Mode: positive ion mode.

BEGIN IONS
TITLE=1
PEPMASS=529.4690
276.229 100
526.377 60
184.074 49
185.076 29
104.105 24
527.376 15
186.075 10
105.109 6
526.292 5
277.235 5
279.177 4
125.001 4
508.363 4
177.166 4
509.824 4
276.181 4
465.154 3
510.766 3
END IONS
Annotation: No annotation. It comes off at 5.5 min.

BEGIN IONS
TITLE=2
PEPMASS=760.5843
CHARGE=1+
184.073 100 C5H15NO4P+
760.587 26 C42H83NO8P+ (precursor)
758.572 6
185.075 5
303.045 2
86.076 2
496.932 2
757.549 2
166.063 2
300.157 2
366.934 2
349.206 1
472.263 1
690.399 1
480.253 1
571.985 1
756.697 1
252.917 1
END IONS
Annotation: PC 34:1, C42H82NO8P, [M+H]+; phosphatidylcholine by its class-specific fragments. It comes off at 7.2 min.

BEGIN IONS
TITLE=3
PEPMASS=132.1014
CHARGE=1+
132.101 100 C6H14NO2+ (precursor)
86.096 98 C5H12N+ (loss of CH2O2)
90.053 3
87.100 2
END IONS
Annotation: Ion C6H14NO2+, likely [M+H]+ of C6H13NO2; structure open. Class: Carboxylic acids and derivatives. Estimated probability 0.99. It comes off at 0.4 min.
Candidates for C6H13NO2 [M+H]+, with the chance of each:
  2-(propylamino)propanoic acid, CCCNC(C)C(=O)O 0.06
  Leucine, CC(C)CC(N)C(=O)O 0.06
  not listed 0.88

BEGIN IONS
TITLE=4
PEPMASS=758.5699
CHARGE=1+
184.073 100 C5H15NO4P+
758.570 33 C42H81NO8P+ (precursor)
185.076 6
125.000 3
756.553 2
86.096 1
END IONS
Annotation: phosphatidylcholine; PC 34:2; C42H80NO8P; [M+H]+. It comes off at 11.2 min.

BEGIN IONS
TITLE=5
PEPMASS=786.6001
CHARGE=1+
184.073 100 C5H15NO4P+
786.603 42 C44H85NO8P+ (precursor)
783.572 19
782.569 10
185.075 7
784.576 6
125.000 4 C2H6O4P+
END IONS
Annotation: Level 3: PC 36:2 | C44H84NO8P | [M+H]+. It comes off at 8.9 min.

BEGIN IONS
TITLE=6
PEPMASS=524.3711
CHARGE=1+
524.371 100 C26H55NO7P+ (precursor)
184.073 66 C5H15NO4P+
104.107 19 C5H14NO+
506.358 4 C26H53NO6P+ (loss of H2O)
125.000 4 C2H6O4P+
185.076 3
258.111 3
86.096 2
341.306 2
105.109 1
166.063 1
507.372 1
END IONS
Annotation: lysophosphatidylcholine; LPC 18:0; C26H54NO7P; [M+H]+. The spectrum gives chain length, not branching or attachment site. It comes off at 5.6 min.

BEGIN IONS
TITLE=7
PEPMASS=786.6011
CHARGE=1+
184.073 100 C5H15NO4P+
786.600 45 C44H85NO8P+ (precursor)
784.585 20
185.076 7
124.999 3
782.570 2
783.564 2
END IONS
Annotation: PC 36:2, C44H84NO8P, [M+H]+; phosphatidylcholine by its class-specific fragments. It comes off at 10.5 min.

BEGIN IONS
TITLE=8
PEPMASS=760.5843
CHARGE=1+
184.072 100 C5H15NO4P+
760.594 26
185.076 7
758.568 4
757.542 4
124.999 3
373.194 2
123.873 2
284.906 2
178.107 1
738.071 1
696.357 1
363.093 1
758.499 1
521.758 1
540.896 1
177.089 1
86.095 1
END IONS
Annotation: Level 3: PC 34:1 | C42H82NO8P | [M+H]+. It comes off at 7.7 min.

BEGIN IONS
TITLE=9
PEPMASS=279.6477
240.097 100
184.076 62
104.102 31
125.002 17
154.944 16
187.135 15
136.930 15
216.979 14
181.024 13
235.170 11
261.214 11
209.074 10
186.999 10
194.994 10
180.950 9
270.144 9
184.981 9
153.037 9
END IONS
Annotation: Unassigned. It comes off at 4.0 min.

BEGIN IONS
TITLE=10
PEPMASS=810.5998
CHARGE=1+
184.073 100 C5H15NO4P+
808.582 36
810.598 25 C46H85NO8P+ (precursor)
807.574 10
806.565 5
185.077 5
625.515 4
146.981 3
749.516 2
125.000 2
808.486 2
186.074 1
601.492 1
747.497 1
626.516 1
END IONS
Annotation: Ion C46H85NO8P+, likely [M+H]+ of C46H84NO8P; structure open. Class: Glycerophospholipids. Estimated probability 0.93. It comes off at 10.3 min.

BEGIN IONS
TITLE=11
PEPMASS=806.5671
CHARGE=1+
184.073 100 C5H15NO4P+
185.082 6
712.993 6
335.096 5
699.833 5
738.703 5
641.212 5
642.301 4
541.038 4
173.080 4
185.038 4
186.084 4
244.128 4
741.969 4
124.992 4
586.360 4
708.162 4
754.100 4
END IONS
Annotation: Level 3: PC 38:6 | C46H80NO8P | [M+H]+. It comes off at 5.2 min.

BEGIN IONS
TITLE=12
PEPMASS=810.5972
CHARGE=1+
184.073 100 C5H15NO4P+
810.600 28 C46H85NO8P+ (precursor)
808.586 21
146.982 6
185.076 6
124.999 4
807.550 4
751.525 3
749.505 3
625.512 3
750.523 3
86.098 2
626.511 2
524.363 2
264.265 2
806.585 2
603.546 2
112.076 1
END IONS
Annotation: Ion C46H85NO8P+, likely [M+H]+ of C46H84NO8P; structure open. Class: Glycerophospholipids. Estimated probability 0.93. It comes off at 11.6 min.

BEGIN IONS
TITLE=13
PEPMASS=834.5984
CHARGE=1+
184.072 100 C5H15NO4P+
834.598 33 C48H85NO8P+ (precursor)
832.579 8
185.076 4
780.549 4
831.559 4
649.507 3
830.561 3
773.505 2
146.989 2
86.094 2
124.997 2
184.163 2
831.492 2
721.485 2
776.573 2
649.440 1
650.495 1
END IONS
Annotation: PC 40:6, C48H84NO8P, [M+H]+; phosphatidylcholine by its class-specific fragments. It comes off at 10.5 min.

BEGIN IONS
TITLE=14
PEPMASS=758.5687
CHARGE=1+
184.073 100 C5H15NO4P+
758.564 33 C42H81NO8P+ (precursor)
124.997 4
185.075 4
756.557 4
114.005 1
677.861 1
754.708 1
430.767 1
186.075 1
500.843 1
END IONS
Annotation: Lipid: PC 34:2 (C42H80NO8P, [M+H]+). It comes off at 11.7 min.

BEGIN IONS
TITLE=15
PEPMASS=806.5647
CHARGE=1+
184.073 100 C5H15NO4P+
806.577 27
185.078 5
166.061 4 C5H13NO3P+
104.110 4
125.001 3
621.490 3
805.029 3
184.123 2
186.086 2
538.076 2
546.380 2
511.242 2
694.217 2
723.292 2
146.986 2
242.146 2
341.304 2
END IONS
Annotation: Lipid: PC 38:6 (C46H80NO8P, [M+H]+). It comes off at 5.6 min.

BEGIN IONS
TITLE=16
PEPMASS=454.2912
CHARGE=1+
313.273 100 C19H37O3+ (loss of C2H8NO4P)
454.294 82 C21H45NO7P+ (precursor)
436.285 23
314.275 17
282.278 8 C18H36NO+ (loss of C3H9O6P)
393.242 6
437.284 6
313.235 5 C18H33O4+ (loss of C3H12NO3P)
216.064 5
315.271 4
394.253 3
173.022 3
257.251 2
142.026 2
393.177 2
428.853 2
300.075 2
124.012 2
END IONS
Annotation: lysophosphatidylethanolamine; LPE 16:0; C21H44NO7P; [M+H]+. It comes off at 4.3 min.

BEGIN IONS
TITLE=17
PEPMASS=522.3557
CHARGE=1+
522.356 100 C26H53NO7P+ (precursor)
184.073 62 C5H15NO4P+
104.106 20 C5H14NO+
124.998 7 C2H6O4P+
504.343 5 C26H51NO6P+ (loss of H2O)
185.074 5
339.290 2
184.033 1
340.299 1
86.096 1
105.110 1
520.340 1
258.110 1
135.115 1
END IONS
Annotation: Level 3: LPC 18:1 | C26H52NO7P | [M+H]+. It comes off at 4.8 min.

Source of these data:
Organism or sample type: Mus musculus
MS platform: maXis
Sample metadata: health: autism spectrum disorder model
Study: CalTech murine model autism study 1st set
